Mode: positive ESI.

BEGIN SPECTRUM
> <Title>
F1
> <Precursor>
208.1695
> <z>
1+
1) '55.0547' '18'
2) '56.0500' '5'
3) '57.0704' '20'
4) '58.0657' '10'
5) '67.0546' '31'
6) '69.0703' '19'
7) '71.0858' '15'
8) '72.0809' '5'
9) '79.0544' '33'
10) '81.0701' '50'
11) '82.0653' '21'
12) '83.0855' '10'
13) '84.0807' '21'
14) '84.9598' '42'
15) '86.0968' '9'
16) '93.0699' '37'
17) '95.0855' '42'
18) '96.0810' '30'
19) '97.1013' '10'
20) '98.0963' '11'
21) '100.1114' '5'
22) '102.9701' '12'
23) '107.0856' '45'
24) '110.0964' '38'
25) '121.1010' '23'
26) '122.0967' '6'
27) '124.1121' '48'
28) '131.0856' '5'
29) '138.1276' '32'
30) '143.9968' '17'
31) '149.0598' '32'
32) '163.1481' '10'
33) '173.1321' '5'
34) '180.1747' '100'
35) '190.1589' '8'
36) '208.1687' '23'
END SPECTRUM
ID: Ion formula C13H22NO+; adduct and structure open. tR 4.4 min.

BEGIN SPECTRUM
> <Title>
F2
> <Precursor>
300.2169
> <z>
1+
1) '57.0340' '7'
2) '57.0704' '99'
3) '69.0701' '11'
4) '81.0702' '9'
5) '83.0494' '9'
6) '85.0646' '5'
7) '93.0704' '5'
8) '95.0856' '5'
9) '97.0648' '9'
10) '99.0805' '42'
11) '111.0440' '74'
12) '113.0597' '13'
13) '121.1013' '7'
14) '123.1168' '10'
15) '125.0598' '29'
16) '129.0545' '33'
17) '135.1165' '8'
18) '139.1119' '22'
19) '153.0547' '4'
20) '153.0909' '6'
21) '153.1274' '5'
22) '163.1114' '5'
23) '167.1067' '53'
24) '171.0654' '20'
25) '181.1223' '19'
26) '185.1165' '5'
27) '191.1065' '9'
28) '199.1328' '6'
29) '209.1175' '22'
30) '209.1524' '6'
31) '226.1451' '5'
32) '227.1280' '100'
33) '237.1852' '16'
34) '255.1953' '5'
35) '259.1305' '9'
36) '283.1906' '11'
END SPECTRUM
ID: Main product ions: 227.1280 C12H19O4+, 111.0440 C6H7O2+, 57.0704 C4H9+. Likely formula C16H26O4 ([M+NH4]+, ion C16H30NO4+). tR 5.9 min.

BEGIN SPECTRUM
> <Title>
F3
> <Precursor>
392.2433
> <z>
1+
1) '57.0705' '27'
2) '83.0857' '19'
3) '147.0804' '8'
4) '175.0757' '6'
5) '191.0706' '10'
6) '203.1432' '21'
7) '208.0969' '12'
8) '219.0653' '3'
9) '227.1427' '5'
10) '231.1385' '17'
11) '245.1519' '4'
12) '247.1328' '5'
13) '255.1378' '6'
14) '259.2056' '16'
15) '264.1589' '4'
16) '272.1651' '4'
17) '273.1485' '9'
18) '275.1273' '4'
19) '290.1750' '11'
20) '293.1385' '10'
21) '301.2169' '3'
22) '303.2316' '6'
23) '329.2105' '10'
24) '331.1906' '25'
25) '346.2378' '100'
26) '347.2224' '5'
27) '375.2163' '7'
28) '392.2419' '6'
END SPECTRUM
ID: Ion formula C22H34NO5+; adduct and structure open. tR 5.5 min.

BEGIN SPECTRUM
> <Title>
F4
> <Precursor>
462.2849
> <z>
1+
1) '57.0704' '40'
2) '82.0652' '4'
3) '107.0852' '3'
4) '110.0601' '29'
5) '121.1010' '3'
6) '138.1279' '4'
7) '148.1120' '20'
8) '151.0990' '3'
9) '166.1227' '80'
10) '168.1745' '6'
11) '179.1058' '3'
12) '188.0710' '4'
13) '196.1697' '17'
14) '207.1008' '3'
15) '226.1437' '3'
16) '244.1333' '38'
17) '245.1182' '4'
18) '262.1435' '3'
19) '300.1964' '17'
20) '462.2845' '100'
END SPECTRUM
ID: Ion formula C26H40NO6+; adduct and structure open. tR 5.9 min.

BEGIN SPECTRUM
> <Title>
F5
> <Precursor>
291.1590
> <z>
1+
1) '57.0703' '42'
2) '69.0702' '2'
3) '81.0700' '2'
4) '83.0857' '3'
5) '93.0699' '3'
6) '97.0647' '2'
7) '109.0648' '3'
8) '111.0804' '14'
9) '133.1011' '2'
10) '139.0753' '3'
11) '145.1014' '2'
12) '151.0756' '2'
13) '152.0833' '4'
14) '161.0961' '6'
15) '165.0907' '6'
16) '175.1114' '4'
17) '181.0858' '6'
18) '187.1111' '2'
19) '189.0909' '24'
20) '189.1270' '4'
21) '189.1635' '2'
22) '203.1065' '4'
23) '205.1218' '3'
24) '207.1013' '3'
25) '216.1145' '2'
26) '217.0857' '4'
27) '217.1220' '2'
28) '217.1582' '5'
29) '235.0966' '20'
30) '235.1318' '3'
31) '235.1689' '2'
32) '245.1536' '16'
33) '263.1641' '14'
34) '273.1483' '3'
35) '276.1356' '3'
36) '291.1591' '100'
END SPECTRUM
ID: Ion formula C17H23O4+; adduct and structure open. tR 6.9 min.

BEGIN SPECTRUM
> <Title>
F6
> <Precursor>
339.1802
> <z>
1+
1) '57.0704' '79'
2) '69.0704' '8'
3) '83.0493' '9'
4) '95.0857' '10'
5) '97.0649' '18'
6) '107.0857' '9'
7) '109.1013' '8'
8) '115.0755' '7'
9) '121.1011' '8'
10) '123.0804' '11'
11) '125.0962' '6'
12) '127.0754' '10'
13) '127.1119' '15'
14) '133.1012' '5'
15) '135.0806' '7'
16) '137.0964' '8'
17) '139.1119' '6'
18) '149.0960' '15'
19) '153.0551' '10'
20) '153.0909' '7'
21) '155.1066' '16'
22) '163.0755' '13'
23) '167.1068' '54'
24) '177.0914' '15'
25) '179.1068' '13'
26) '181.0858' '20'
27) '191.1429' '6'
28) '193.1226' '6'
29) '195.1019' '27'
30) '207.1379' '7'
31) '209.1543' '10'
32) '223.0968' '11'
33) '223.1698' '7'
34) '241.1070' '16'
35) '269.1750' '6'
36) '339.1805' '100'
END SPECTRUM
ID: Ion formula C18H27O6+; adduct and structure open. tR 6.0 min.

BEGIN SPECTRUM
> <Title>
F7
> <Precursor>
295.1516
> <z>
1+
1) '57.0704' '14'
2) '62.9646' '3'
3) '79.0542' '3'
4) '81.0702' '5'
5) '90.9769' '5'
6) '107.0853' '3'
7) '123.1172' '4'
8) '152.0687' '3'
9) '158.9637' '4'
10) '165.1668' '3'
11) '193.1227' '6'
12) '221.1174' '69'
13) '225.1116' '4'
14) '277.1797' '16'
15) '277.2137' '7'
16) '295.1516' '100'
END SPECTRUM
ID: Ion formula C14H24NaO5+; adduct and structure open. Another ion of the same compound would help confirm this. tR 5.9 min.

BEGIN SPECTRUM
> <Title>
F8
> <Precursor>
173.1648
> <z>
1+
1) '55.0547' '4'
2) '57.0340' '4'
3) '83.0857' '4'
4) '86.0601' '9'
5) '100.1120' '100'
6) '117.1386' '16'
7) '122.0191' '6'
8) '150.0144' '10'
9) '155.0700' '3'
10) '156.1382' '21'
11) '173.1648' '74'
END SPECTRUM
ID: Peaks explained: 156.1382 C9H18NO+, 100.1120 C6H14N+. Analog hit: C3:0 Cadaverine | CCC(=O)NCCCCCN | [M+H]+ | delta +14.0157 | +CH2. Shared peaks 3, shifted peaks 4. Formula C9H20N2O, [M+H]+. Most simply one more CH2 (methylated form or homolog), position undetermined. The scaffold is a hypothesis. tR 2.7 min.

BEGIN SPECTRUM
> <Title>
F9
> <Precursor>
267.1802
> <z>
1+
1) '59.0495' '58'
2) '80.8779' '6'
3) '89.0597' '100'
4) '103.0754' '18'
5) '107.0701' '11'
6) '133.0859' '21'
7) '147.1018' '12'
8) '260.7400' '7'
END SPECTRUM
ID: Fragments: 133.0859 C6H13O3+, 89.0597 C4H9O2+, 59.0495 C3H7O+. Likely formula C12H26O6 ([M+H]+, ion C12H27O6+). tR 2.4 min.
Chance of each structure for C12H26O6 [M+H]+: CC(O)COCCOCCOCCOCC(C)O: 8%; CC(CO)OCCOCCOCCOC(C)CO: 5%; OCCCOCCOCCOCCOCCCO: 5%; CC(CO)OCC(C)OCCOCCOCCO (in silico): 4%; CC(O)COC(C)COCCOCCOCCO (in silico): 3%; none of these: 75%

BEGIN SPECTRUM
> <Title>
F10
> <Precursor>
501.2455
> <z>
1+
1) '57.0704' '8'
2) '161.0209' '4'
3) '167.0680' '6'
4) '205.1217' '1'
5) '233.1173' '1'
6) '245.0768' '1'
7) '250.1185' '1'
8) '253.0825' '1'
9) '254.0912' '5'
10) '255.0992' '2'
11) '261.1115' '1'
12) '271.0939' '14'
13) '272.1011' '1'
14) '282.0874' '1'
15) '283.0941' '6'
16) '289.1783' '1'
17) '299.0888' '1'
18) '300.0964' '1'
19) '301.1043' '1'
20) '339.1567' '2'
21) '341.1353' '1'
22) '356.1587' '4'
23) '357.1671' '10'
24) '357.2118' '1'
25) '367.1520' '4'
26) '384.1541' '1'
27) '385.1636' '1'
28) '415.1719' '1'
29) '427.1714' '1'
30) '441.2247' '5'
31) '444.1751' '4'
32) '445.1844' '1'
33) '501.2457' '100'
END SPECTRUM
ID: Peaks explained: 441.2247 C24H34NaO6+, 357.1671 C19H26NaO5+, 283.0941 C15H16NaO4+, 271.0939 C14H16NaO4+, 167.0680 C7H12NaO3+, 57.0704 C4H9+. Likely formula C26H38O8 ([M+Na]+, ion C26H38NaO8+). tR 6.6 min.

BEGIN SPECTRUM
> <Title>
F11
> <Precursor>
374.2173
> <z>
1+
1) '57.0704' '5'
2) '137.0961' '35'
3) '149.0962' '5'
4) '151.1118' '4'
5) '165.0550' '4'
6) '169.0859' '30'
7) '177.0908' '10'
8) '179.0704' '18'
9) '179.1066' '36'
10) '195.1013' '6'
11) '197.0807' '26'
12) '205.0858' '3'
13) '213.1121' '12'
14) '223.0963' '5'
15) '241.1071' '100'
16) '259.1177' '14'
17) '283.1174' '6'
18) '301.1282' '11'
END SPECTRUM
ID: Likely formula C18H28O7 ([M+NH4]+, ion C18H32NO7+). tR 5.5 min.

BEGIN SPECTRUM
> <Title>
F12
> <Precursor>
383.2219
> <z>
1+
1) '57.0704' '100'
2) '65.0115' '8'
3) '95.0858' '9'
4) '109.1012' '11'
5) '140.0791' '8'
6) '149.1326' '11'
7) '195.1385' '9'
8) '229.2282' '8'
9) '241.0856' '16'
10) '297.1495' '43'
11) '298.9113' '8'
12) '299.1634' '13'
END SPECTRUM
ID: Ion formula C24H31O4+; adduct and structure open. tR 6.2 min.

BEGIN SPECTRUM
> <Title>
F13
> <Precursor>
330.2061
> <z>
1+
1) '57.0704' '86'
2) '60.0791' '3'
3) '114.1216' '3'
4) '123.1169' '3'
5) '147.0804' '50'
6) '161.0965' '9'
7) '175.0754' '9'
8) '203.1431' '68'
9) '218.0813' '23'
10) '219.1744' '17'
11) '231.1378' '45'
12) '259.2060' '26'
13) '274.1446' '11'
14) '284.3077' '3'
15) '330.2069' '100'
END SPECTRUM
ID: Ion formula C20H28NO3+; adduct and structure open. tR 6.7 min.

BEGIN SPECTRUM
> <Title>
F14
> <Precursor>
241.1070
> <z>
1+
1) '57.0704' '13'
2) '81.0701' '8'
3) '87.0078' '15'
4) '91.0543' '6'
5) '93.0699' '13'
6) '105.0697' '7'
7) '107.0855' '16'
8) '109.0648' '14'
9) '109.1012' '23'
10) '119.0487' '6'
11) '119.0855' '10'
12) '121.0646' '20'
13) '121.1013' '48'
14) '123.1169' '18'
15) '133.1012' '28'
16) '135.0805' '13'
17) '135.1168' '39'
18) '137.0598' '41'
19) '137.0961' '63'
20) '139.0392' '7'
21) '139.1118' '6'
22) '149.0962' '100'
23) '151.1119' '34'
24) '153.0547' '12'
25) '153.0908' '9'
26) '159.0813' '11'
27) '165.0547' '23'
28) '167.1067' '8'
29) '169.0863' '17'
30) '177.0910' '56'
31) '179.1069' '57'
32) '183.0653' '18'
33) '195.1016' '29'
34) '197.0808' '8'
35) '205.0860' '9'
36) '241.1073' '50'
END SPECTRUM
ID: Ion formula C12H17O5+; adduct and structure open. tR 5.5 min.

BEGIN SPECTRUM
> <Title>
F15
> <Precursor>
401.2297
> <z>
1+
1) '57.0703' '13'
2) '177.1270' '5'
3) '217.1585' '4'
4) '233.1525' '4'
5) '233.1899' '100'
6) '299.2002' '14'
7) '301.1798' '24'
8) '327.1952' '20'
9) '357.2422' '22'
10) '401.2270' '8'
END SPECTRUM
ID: Likely formula C22H34O5 ([M+Na]+, ion C22H34NaO5+). Another ion of the same compound would help confirm this. tR 7.1 min.

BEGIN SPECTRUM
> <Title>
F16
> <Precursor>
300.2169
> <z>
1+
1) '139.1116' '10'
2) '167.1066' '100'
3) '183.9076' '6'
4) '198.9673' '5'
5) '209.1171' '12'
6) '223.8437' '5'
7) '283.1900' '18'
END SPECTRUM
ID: Assigned ions: 283.1900 C16H27O4+, 167.1066 C10H15O2+, 139.1116 C9H15O+. Ion formula C16H30NO4+; adduct and structure open. tR 5.4 min.

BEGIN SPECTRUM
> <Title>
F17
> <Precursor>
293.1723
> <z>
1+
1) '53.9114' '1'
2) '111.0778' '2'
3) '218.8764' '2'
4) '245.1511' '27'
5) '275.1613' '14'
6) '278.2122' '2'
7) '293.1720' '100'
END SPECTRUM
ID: Ion formula C15H26NaO4+; adduct and structure open. tR 4.3 min.

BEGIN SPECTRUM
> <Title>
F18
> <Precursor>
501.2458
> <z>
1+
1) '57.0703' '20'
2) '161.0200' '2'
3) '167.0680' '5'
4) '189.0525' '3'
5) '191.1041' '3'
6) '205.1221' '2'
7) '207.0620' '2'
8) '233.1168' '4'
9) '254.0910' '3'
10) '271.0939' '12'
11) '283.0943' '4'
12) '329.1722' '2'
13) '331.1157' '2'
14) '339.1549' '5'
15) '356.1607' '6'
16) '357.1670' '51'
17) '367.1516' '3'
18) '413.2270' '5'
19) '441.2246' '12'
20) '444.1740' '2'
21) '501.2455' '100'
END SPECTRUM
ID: Likely formula C26H38O8 ([M+Na]+, ion C26H38NaO8+). tR 7.0 min.

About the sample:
Source given for the study: environmental samples
MS platform: Q Exactive
Method: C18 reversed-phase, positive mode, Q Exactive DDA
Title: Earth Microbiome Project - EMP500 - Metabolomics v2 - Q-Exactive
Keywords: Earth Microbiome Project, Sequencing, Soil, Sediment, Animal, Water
